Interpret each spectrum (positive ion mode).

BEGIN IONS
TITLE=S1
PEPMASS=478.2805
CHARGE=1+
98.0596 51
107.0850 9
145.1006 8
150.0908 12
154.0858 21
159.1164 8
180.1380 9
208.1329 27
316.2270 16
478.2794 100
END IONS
Ion formula C26H40NO7+; adduct and structure open. Estimated probability 0.99. tR 6.7 min.
Peak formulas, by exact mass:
- m/z 98.0596 C5H8NO+
- m/z 107.0850 C8H11+
- m/z 145.1006 C11H13+
- m/z 150.0908 C9H12NO+
- m/z 154.0858 C8H12NO2+
- m/z 159.1164 C12H15+
- m/z 180.1380 C11H18NO+
- m/z 208.1329 C12H18NO2+
- m/z 316.2270 C20H30NO2+
- m/z 478.2794 precursor

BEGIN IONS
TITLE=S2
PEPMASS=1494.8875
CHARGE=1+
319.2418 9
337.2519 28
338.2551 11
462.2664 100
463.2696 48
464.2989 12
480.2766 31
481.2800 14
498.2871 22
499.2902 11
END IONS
No confident match or formula. tR 6.7 min.

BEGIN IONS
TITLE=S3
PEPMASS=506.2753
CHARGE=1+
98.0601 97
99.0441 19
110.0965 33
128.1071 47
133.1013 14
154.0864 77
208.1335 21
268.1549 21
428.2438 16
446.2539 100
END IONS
Level 3: related to the [M+H-2H2O]+ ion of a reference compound, CC(=O)OC(C)C=CC(=O)NC1CC(C)C(CC=C(C)C=CC2OC(C)(O)CC3(CO3)C2O)OC1C, with +H2O2 (+34.0055 Da). Ion formula C27H40NO8+. The link is tentative. tR 6.8 min.
Peak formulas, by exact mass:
- m/z 98.0601 C5H8NO+
- m/z 99.0441 C5H7O2+
- m/z 110.0965 C7H12N+
- m/z 128.1071 C7H14NO+
- m/z 154.0864 C8H12NO2+
- m/z 208.1335 C12H18NO2+
- m/z 268.1549 C14H22NO4+
- m/z 428.2438 C25H34NO5+ (loss of C2H6O3)
- m/z 446.2539 C25H36NO6+ (loss of C2H4O2)

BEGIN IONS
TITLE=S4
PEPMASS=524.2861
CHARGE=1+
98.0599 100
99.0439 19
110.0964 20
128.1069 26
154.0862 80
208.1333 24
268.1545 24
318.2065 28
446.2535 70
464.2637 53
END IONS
Level 3: related to the [M+H-H2O]+ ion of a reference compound, CC(=O)OC(C)C=CC(=O)NC1CC(C)C(CC=C(C)C=CC2OC(C)(O)CC3(CO3)C2O)OC1C, with +H2O2 (+34.0055 Da). That gives C27H42NO9+. The formula is firmer than the structure. tR 6.8 min.
Peak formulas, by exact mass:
- m/z 98.0599 C5H8NO+
- m/z 99.0439 C5H7O2+
- m/z 110.0964 C7H12N+
- m/z 128.1069 C7H14NO+
- m/z 154.0862 C8H12NO2+
- m/z 208.1333 C12H18NO2+
- m/z 268.1545 C14H22NO4+
- m/z 318.2065 C19H28NO3+
- m/z 446.2535 C25H36NO6+ (loss of C2H6O3)
- m/z 464.2637 C25H38NO7+ (loss of C2H4O2)

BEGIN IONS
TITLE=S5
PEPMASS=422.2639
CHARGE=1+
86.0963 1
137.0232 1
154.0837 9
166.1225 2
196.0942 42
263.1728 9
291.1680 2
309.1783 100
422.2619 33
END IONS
C20H37N3NaO5+; most likely C20H37N3O5 as [M+Na]+. No structure assigned. Estimated probability 0.97. tR 6.8 min.
Peak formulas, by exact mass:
- m/z 154.0837 C6H13NNaO2+
- m/z 196.0942 C8H15NNaO3+
- m/z 263.1728 C13H24N2NaO2+
- m/z 309.1783 C14H26N2NaO4+
- m/z 422.2619 precursor

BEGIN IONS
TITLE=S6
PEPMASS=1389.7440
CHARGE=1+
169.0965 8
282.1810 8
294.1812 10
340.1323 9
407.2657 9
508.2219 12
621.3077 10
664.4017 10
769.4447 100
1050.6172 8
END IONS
Not annotated. tR 6.8 min.

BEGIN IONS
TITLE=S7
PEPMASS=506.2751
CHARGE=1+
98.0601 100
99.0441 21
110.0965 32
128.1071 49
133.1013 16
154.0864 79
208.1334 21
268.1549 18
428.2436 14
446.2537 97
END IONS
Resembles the [M+H-2H2O]+ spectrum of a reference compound (CC(=O)OC(C)C=CC(=O)NC1CC(C)C(CC=C(C)C=CC2OC(C)(O)CC3(CO3)C2O)OC1C, m/z 472.2694); the precursor differs by +H2O2. Ion formula C27H40NO8+. The link is tentative. tR 6.8 min.
Peak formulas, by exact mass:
- m/z 98.0601 C5H8NO+
- m/z 99.0441 C5H7O2+
- m/z 110.0965 C7H12N+
- m/z 128.1071 C7H14NO+
- m/z 154.0864 C8H12NO2+
- m/z 208.1334 C12H18NO2+
- m/z 268.1549 C14H22NO4+
- m/z 428.2436 C25H34NO5+ (loss of C2H6O3)
- m/z 446.2537 C25H36NO6+ (loss of C2H4O2)

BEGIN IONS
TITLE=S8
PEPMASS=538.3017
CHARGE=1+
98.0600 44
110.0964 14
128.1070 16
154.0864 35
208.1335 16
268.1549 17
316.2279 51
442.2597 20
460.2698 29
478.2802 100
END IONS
Ion formula C28H44NO9+; adduct and structure open. Estimated probability 1.00. tR 6.9 min.
Peak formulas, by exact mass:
- m/z 98.0600 C5H8NO+
- m/z 110.0964 C7H12N+
- m/z 128.1070 C7H14NO+
- m/z 154.0864 C8H12NO2+
- m/z 208.1335 C12H18NO2+
- m/z 268.1549 C14H22NO4+
- m/z 316.2279 C20H30NO2+
- m/z 442.2597 C26H36NO5+ (loss of C2H8O4)
- m/z 460.2698 C26H38NO6+ (loss of C2H6O3)
- m/z 478.2802 C26H40NO7+ (loss of C2H4O2)

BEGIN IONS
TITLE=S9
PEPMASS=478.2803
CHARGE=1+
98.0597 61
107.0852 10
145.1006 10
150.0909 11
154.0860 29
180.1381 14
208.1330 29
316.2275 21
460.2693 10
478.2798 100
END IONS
Ion formula C26H40NO7+; adduct and structure open. Estimated probability 0.99. tR 6.9 min.
Peak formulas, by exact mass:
- m/z 98.0597 C5H8NO+
- m/z 107.0852 C8H11+
- m/z 145.1006 C11H13+
- m/z 150.0909 C9H12NO+
- m/z 154.0860 C8H12NO2+
- m/z 180.1381 C11H18NO+
- m/z 208.1330 C12H18NO2+
- m/z 316.2275 C20H30NO2+
- m/z 460.2693 C26H38NO6+ (loss of H2O)
- m/z 478.2798 precursor

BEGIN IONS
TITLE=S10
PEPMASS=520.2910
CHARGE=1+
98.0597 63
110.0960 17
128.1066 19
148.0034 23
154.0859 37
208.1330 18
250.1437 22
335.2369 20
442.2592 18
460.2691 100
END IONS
Ion formula C28H42NO8+; adduct and structure open. Estimated probability 1.00. tR 6.9 min.
Peak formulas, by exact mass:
- m/z 98.0597 C5H8NO+
- m/z 110.0960 C7H12N+
- m/z 128.1066 C7H14NO+
- m/z 154.0859 C8H12NO2+
- m/z 208.1330 C12H18NO2+
- m/z 250.1437 C14H20NO3+
- m/z 335.2369 C24H31O+
- m/z 442.2592 C26H36NO5+ (loss of C2H6O3)
- m/z 460.2691 C26H38NO6+ (loss of C2H4O2)

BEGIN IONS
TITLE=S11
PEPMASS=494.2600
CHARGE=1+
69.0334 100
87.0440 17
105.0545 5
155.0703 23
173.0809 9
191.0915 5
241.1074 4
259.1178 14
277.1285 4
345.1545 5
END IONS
C22H40NO11+; most likely C22H36O11 as [M+NH4]+. No structure assigned. Likely class: Carboxylic acids and derivatives. Estimated probability 0.97. tR 6.9 min.
Possible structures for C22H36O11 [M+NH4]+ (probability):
- CCOC(=O)CC(C)OC(=O)CC(C)OC(=O)CC(C)OC(=O)CC(C)OC(=O)CC(C)O (in silico) (0.19)
- something else (0.81)
Peak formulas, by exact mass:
- m/z 69.0334 C4H5O+
- m/z 87.0440 C4H7O2+
- m/z 105.0545 C4H9O3+
- m/z 155.0703 C8H11O3+
- m/z 173.0809 C8H13O4+
- m/z 191.0915 C8H15O5+
- m/z 259.1178 C12H19O6+
- m/z 277.1285 C12H21O7+
- m/z 345.1545 C16H25O8+

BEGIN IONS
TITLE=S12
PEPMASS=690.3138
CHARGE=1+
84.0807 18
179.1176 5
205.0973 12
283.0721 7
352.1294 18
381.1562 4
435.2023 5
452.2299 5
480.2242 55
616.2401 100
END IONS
Not annotated. tR 6.9 min.

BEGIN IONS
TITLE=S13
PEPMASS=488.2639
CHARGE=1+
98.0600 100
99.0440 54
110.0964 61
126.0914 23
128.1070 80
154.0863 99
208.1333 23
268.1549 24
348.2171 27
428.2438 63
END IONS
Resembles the [M+H-2H2O]+ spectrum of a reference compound (CC(=O)OC(C)C=CC(=O)NC1CC(C)C(CC=C(C)C=CC2OC(C)(O)CC3(CO3)C2O)OC1C, m/z 472.2694); the precursor differs by +O. That gives C27H38NO7+. Reads as an extra oxygen (hydroxylated or oxidized form). The scaffold is a hypothesis. tR 6.9 min.
Peak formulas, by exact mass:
- m/z 98.0600 C5H8NO+
- m/z 99.0440 C5H7O2+
- m/z 110.0964 C7H12N+
- m/z 126.0914 C7H12NO+
- m/z 128.1070 C7H14NO+
- m/z 154.0863 C8H12NO2+
- m/z 208.1333 C12H18NO2+
- m/z 268.1549 C14H22NO4+
- m/z 348.2171 C20H30NO4+
- m/z 428.2438 C25H34NO5+ (loss of C2H4O2)

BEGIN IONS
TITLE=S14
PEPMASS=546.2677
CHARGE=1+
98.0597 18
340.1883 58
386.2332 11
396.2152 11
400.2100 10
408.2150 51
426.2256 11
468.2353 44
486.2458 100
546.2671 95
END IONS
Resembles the [M+Na]+ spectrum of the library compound (CC(=O)OC(C)C=CC(=O)NC1CC(C)C(CC=C(C)C=CC2OC(C)(O)CC3(CO3)C2O)OC1C, m/z 530.2724); the precursor differs by +O. So [M+Na]+ of C27H41NO9. The scaffold is a hypothesis. tR 6.9 min.
Peak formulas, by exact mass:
- m/z 98.0597 C5H8NO+
- m/z 340.1883 C19H27NNaO3+
- m/z 396.2152 C22H31NNaO4+
- m/z 400.2100 C21H31NNaO5+
- m/z 426.2256 C23H33NNaO5+
- m/z 468.2353 C25H35NNaO6+ (loss of C2H6O3)
- m/z 486.2458 C25H37NNaO7+ (loss of C2H4O2)
- m/z 546.2671 precursor

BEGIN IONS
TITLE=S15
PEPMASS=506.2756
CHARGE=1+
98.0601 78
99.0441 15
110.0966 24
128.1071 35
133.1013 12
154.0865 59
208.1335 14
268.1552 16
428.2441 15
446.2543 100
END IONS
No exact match. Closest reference: a known compound, CC(=O)OC(C)C=CC(=O)NC1CC(C)C(CC=C(C)C=CC2OC(C)(O)CC3(CO3)C2O)OC1C ([M+H-2H2O]+ 472.2694), shifted by +34.0055 (+H2O2). That gives C27H40NO8+. The scaffold is a hypothesis. tR 6.9 min.
Peak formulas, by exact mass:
- m/z 98.0601 C5H8NO+
- m/z 99.0441 C5H7O2+
- m/z 110.0966 C7H12N+
- m/z 128.1071 C7H14NO+
- m/z 154.0865 C8H12NO2+
- m/z 208.1335 C12H18NO2+
- m/z 268.1552 C14H22NO4+
- m/z 428.2441 C25H34NO5+ (loss of C2H6O3)
- m/z 446.2543 C25H36NO6+ (loss of C2H4O2)

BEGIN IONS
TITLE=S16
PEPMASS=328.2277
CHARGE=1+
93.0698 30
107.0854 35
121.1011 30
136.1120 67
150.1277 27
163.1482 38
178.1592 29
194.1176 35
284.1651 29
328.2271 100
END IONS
C21H30NO2+; most likely C21H29NO2 as [M+H]+. No structure assigned. Likely class: Carboxylic acids and derivatives. Estimated probability 0.86. tR 7.0 min.
Peak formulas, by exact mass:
- m/z 93.0698 C7H9+
- m/z 107.0854 C8H11+
- m/z 121.1011 C9H13+
- m/z 136.1120 C9H14N+
- m/z 150.1277 C10H16N+
- m/z 163.1482 C12H19+
- m/z 178.1592 C12H20N+
- m/z 194.1176 C11H16NO2+
- m/z 284.1651 C18H22NO2+ (loss of C3H8)
- m/z 328.2271 precursor

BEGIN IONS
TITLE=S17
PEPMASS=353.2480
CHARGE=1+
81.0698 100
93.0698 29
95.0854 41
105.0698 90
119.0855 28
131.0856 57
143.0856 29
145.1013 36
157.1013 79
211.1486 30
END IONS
Formula only (level 4): ion C24H33O2+; adduct uncertain. tR 7.0 min.
Peak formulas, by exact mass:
- m/z 81.0698 C6H9+
- m/z 93.0698 C7H9+
- m/z 95.0854 C7H11+
- m/z 105.0698 C8H9+
- m/z 119.0855 C9H11+
- m/z 131.0856 C10H11+
- m/z 143.0856 C11H11+
- m/z 145.1013 C11H13+
- m/z 157.1013 C12H13+
- m/z 211.1486 C16H19+

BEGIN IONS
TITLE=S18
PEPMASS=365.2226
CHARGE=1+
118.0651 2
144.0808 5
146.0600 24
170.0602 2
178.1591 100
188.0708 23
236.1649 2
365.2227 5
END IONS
Ion formula C23H29N2O2+; adduct and structure open. Estimated probability 0.97. tR 7.0 min.
Peak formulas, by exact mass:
- m/z 144.0808 C10H10N+
- m/z 146.0600 C9H8NO+
- m/z 178.1591 C12H20N+
- m/z 188.0708 C11H10NO2+
- m/z 365.2227 precursor

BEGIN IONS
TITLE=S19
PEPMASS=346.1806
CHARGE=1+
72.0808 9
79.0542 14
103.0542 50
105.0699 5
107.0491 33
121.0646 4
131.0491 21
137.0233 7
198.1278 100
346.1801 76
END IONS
Ion formula C23H24NO2+; adduct and structure open. Estimated probability 0.99. tR 7.0 min.
Peak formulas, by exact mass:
- m/z 72.0808 C4H10N+
- m/z 79.0542 C6H7+
- m/z 103.0542 C8H7+
- m/z 105.0699 C8H9+
- m/z 107.0491 C7H7O+
- m/z 131.0491 C9H7O+
- m/z 198.1278 C14H16N+
- m/z 346.1801 precursor

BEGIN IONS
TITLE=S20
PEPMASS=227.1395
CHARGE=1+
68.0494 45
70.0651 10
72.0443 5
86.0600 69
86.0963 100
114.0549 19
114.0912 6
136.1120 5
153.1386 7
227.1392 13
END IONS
Level 3: C11H18N2O3 | [M+H]+ | cyclo(L-Leu-L-4-Hyp) or isomer | CC(C)CC1NC(=O)C2CC(O)CN2C1=O. Belongs to Organic acids and derivatives > Carboxylic acids and derivatives. tR 7.0 min.
Peak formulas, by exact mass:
- m/z 68.0494 C4H6N+
- m/z 70.0651 C4H8N+
- m/z 72.0443 C3H6NO+
- m/z 86.0600 C4H8NO+
- m/z 86.0963 C5H12N+
- m/z 114.0549 C5H8NO2+
- m/z 114.0912 C6H12NO+
- m/z 136.1120 C9H14N+ (loss of C2H5NO3)
- m/z 153.1386 C9H17N2+ (loss of C2H2O3)
- m/z 227.1392 precursor

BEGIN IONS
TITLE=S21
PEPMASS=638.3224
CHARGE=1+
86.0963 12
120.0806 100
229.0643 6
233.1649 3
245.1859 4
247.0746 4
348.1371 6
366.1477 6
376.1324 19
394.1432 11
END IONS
C30H48N5O8S+; most likely C30H47N5O8S as [M+H]+. No structure assigned. Likely class: Polypeptides. Estimated probability 0.97. tR 7.0 min.
Peak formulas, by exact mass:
- m/z 86.0963 C5H12N+
- m/z 120.0806 C8H10N+
- m/z 366.1477 C17H24N3O4S+
- m/z 376.1324 C18H22N3O4S+
- m/z 394.1432 C18H24N3O5S+

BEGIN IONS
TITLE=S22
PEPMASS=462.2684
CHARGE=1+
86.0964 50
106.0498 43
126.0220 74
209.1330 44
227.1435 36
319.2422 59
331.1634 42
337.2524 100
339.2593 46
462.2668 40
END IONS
Ion formula C26H40NO4S+; adduct and structure open. Estimated probability 0.91. tR 7.1 min.
Peak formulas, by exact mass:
- m/z 86.0964 C5H12N+
- m/z 106.0498 C3H8NO3+
- m/z 126.0220 C2H8NO3S+
- m/z 209.1330 C16H17+
- m/z 227.1435 C16H19O+
- m/z 319.2422 C24H31+
- m/z 337.2524 C24H33O+
- m/z 462.2668 precursor

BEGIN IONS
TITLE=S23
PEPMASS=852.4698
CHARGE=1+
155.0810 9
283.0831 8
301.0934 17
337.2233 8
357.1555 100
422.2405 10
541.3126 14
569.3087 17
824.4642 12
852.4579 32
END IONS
Unknown. tR 7.1 min.

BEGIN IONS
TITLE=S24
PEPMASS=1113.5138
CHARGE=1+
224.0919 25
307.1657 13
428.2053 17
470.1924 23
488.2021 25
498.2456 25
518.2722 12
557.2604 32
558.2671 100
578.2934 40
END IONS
Unknown. tR 7.1 min.

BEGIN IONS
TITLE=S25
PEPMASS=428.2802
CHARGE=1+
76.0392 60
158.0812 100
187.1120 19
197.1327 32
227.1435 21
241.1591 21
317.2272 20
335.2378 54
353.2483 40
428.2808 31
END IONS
Ion formula C26H38NO4+; adduct and structure open. Likely class: Steroids and steroid derivatives. Estimated probability 1.00. tR 7.1 min.
Peak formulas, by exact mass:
- m/z 76.0392 C2H6NO2+
- m/z 158.0812 C7H12NO3+
- m/z 187.1120 C13H15O+
- m/z 197.1327 C15H17+
- m/z 227.1435 C16H19O+
- m/z 241.1591 C17H21O+
- m/z 317.2272 C24H29+
- m/z 335.2378 C24H31O+ (loss of C2H7NO3)
- m/z 353.2483 C24H33O2+ (loss of C2H5NO2)
- m/z 428.2808 precursor

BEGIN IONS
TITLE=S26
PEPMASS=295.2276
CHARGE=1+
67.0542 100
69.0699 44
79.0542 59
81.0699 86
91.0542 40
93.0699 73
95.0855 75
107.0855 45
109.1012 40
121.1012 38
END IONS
Ion formula C18H31O3+; adduct and structure open. Estimated probability 1.00. tR 7.2 min.
Peak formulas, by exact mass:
- m/z 67.0542 C5H7+
- m/z 69.0699 C5H9+
- m/z 79.0542 C6H7+
- m/z 81.0699 C6H9+
- m/z 91.0542 C7H7+
- m/z 93.0699 C7H9+
- m/z 95.0855 C7H11+
- m/z 107.0855 C8H11+
- m/z 109.1012 C8H13+
- m/z 121.1012 C9H13+

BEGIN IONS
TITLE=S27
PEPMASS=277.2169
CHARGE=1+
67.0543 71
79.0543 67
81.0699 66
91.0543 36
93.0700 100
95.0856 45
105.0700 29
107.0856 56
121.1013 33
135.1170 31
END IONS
Ion formula C18H29O2+; adduct and structure open. Estimated probability 1.00. tR 7.2 min.
Peak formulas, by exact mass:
- m/z 67.0543 C5H7+
- m/z 79.0543 C6H7+
- m/z 81.0699 C6H9+
- m/z 91.0543 C7H7+
- m/z 93.0700 C7H9+
- m/z 95.0856 C7H11+
- m/z 105.0700 C8H9+
- m/z 107.0856 C8H11+
- m/z 121.1013 C9H13+
- m/z 135.1170 C10H15+

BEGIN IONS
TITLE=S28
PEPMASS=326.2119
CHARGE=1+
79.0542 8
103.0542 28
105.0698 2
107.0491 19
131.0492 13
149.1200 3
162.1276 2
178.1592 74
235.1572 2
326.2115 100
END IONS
Ion formula C21H28NO2+; adduct and structure open. Likely class: Phenylpropanoic acids. Estimated probability 0.99. tR 7.2 min.
Peak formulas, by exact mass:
- m/z 79.0542 C6H7+
- m/z 103.0542 C8H7+
- m/z 107.0491 C7H7O+
- m/z 131.0492 C9H7O+
- m/z 178.1592 C12H20N+
- m/z 326.2115 precursor

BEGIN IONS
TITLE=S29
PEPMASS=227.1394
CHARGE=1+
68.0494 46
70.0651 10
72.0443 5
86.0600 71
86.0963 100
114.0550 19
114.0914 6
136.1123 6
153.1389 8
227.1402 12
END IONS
C11H18N2O3, [M+H]+: cyclo(L-Leu-L-4-Hyp) or an isomer (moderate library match). CC(C)CC1NC(=O)C2CC(O)CN2C1=O. Class: Organic acids and derivatives / Carboxylic acids and derivatives. tR 7.2 min.
Peak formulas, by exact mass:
- m/z 68.0494 C4H6N+
- m/z 70.0651 C4H8N+
- m/z 72.0443 C3H6NO+
- m/z 86.0600 C4H8NO+
- m/z 86.0963 C5H12N+
- m/z 114.0550 C5H8NO2+
- m/z 114.0914 C6H12NO+
- m/z 136.1123 C9H14N+ (loss of C2H5NO3)
- m/z 153.1389 C9H17N2+ (loss of C2H2O3)
- m/z 227.1402 precursor

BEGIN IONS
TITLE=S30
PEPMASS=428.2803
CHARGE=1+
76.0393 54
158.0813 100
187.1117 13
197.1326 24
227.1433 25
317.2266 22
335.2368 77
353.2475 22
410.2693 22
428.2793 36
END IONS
Ion formula C26H38NO4+; adduct and structure open. Likely class: Steroids and steroid derivatives. Estimated probability 1.00. tR 7.2 min.
Peak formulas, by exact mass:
- m/z 76.0393 C2H6NO2+
- m/z 158.0813 C7H12NO3+
- m/z 187.1117 C13H15O+
- m/z 197.1326 C15H17+
- m/z 227.1433 C16H19O+
- m/z 317.2266 C24H29+
- m/z 335.2368 C24H31O+ (loss of C2H7NO3)
- m/z 353.2475 C24H33O2+ (loss of C2H5NO2)
- m/z 410.2693 C26H36NO3+ (loss of H2O)
- m/z 428.2793 precursor

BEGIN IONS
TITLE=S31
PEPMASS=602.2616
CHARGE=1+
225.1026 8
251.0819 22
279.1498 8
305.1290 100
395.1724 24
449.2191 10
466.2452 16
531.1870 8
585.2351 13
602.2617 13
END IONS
C32H36N5O7+; most likely C32H35N5O7 as [M+H]+. No structure assigned. Estimated probability 0.92. tR 7.2 min.
Peak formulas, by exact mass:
- m/z 225.1026 C14H13N2O+
- m/z 251.0819 C15H11N2O2+
- m/z 279.1498 C18H19N2O+
- m/z 305.1290 C19H17N2O2+
- m/z 395.1724 C21H23N4O4+
- m/z 449.2191 C25H29N4O4+
- m/z 466.2452 C25H32N5O4+
- m/z 531.1870 C28H27N4O7+ (loss of C4H9N)
- m/z 585.2351 C32H33N4O7+ (loss of NH3)
- m/z 602.2617 precursor

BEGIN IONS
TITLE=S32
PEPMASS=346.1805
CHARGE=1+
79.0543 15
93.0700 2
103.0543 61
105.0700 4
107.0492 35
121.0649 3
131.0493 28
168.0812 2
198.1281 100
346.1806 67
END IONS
Ion formula C23H24NO2+; adduct and structure open. Estimated probability 0.99. tR 7.2 min.
Peak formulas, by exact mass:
- m/z 79.0543 C6H7+
- m/z 103.0543 C8H7+
- m/z 105.0700 C8H9+
- m/z 107.0492 C7H7O+
- m/z 131.0493 C9H7O+
- m/z 198.1281 C14H16N+
- m/z 346.1806 precursor

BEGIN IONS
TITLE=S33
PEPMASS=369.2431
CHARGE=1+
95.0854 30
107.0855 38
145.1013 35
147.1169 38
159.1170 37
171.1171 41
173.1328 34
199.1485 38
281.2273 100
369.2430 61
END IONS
Ion formula C24H33O3+; adduct and structure open. Likely class: Steroids and steroid derivatives. Estimated probability 1.00. tR 7.2 min.
Peak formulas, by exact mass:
- m/z 95.0854 C7H11+
- m/z 107.0855 C8H11+
- m/z 145.1013 C11H13+
- m/z 147.1169 C11H15+
- m/z 159.1170 C12H15+
- m/z 171.1171 C13H15+
- m/z 173.1328 C13H17+
- m/z 199.1485 C15H19+
- m/z 281.2273 C21H29+ (loss of C3H4O3)
- m/z 369.2430 precursor

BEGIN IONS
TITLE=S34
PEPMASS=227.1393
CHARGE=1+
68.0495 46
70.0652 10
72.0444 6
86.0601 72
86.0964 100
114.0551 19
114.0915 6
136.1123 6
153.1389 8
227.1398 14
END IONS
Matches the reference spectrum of cyclo(L-Leu-L-4-Hyp). Formula C11H18N2O3, ion [M+H]+, structure C12CC(O)CN1C(=O)C(CC(C)C)NC2=O. Isomers are not excluded. Compound class: Organic acids and derivatives / Carboxylic acids and derivatives. tR 7.3 min.
Peak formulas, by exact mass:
- m/z 68.0495 C4H6N+
- m/z 70.0652 C4H8N+
- m/z 72.0444 C3H6NO+
- m/z 86.0601 C4H8NO+
- m/z 86.0964 C5H12N+
- m/z 114.0551 C5H8NO2+
- m/z 114.0915 C6H12NO+
- m/z 136.1123 C9H14N+ (loss of C2H5NO3)
- m/z 153.1389 C9H17N2+ (loss of C2H2O3)
- m/z 227.1398 precursor

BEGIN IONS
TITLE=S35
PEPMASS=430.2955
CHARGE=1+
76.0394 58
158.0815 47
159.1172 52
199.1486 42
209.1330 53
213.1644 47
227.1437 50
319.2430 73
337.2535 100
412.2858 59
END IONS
Ion formula C26H40NO4+; adduct and structure open. Likely class: Steroids and steroid derivatives. Estimated probability 1.00. tR 7.4 min.
Peak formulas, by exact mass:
- m/z 76.0394 C2H6NO2+
- m/z 158.0815 C7H12NO3+
- m/z 159.1172 C12H15+
- m/z 199.1486 C15H19+
- m/z 209.1330 C16H17+
- m/z 213.1644 C16H21+
- m/z 227.1437 C16H19O+
- m/z 319.2430 C24H31+
- m/z 337.2535 C24H33O+ (loss of C2H7NO3)
- m/z 412.2858 C26H38NO3+ (loss of H2O)

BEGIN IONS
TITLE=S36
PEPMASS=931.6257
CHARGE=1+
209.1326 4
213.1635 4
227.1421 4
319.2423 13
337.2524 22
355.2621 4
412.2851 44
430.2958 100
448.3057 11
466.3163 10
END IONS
Ion formula C52H87N2O12+; adduct and structure open. Likely class: Steroids and steroid derivatives. Estimated probability 1.00. tR 7.4 min.
Possible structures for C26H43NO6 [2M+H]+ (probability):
- glycocholic acid, CC(CCC(=O)NCC(=O)O)C1CCC2C3C(O)CC4CC(O)CCC4(C)C3CC(O)C12C (0.30)
- CC(CCC(=O)NCC(=O)O)C1CCC2C3(O)CCC4CC(O)CCC4(C)C3CC(O)C12C (0.08)
- glycohyocholic acid, CC(CCC(=O)NCC(=O)O)C1CCC2C3C(O)C(O)C4CC(O)CCC4(C)C3CCC12C (0.05)
- something else (0.57)
Peak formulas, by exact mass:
- m/z 319.2423 C24H31+
- m/z 337.2524 C24H33O+
- m/z 412.2851 C26H38NO3+
- m/z 430.2958 C26H40NO4+
- m/z 448.3057 C26H42NO5+
- m/z 466.3163 C26H44NO6+

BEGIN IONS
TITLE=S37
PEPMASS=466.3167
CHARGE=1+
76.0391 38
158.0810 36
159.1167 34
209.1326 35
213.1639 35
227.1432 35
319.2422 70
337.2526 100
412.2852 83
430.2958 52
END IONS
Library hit: glycocholic acid; C26H43NO6; [M+H]+; CC(CCC(=O)NCC(=O)O)C1CCC2C3C(O)CC4CC(O)CCC4(C)C3CC(O)C12C. Regioisomers cannot be ruled out by MS2. (Steroids and steroid derivatives). tR 7.4 min.
Peak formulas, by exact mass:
- m/z 76.0391 C2H6NO2+
- m/z 158.0810 C7H12NO3+ (*C(C)CCC(=O)NCC(=O)O)
- m/z 159.1167 C12H15+
- m/z 209.1326 C16H17+
- m/z 213.1639 C16H21+
- m/z 227.1432 C16H19O+
- m/z 319.2422 C24H31+
- m/z 337.2526 C24H33O+
- m/z 412.2852 C26H38NO3+ (loss of 3 H2O)
- m/z 430.2958 C26H40NO4+ (loss of 2 H2O)

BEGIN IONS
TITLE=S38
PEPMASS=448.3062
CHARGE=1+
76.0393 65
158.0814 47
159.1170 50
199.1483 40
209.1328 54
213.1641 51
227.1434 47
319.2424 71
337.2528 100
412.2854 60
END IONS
Ion formula C26H42NO5+; adduct and structure open. Likely class: Steroids and steroid derivatives. Estimated probability 1.00. tR 7.4 min.
Peak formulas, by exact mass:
- m/z 76.0393 C2H6NO2+
- m/z 158.0814 C7H12NO3+
- m/z 159.1170 C12H15+
- m/z 199.1483 C15H19+
- m/z 209.1328 C16H17+
- m/z 213.1641 C16H21+
- m/z 227.1434 C16H19O+
- m/z 319.2424 C24H31+
- m/z 337.2528 C24H33O+
- m/z 412.2854 C26H38NO3+ (loss of 2 H2O)

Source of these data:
Species: Burkholderia
MS platform: Orbitrap ID-X
Preparation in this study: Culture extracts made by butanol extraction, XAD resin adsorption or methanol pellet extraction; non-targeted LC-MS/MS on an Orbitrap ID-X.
Sample metadata: medium: 2S4G; extract: butanol; method: Orbitrap ID-X LC-MS/MS
Data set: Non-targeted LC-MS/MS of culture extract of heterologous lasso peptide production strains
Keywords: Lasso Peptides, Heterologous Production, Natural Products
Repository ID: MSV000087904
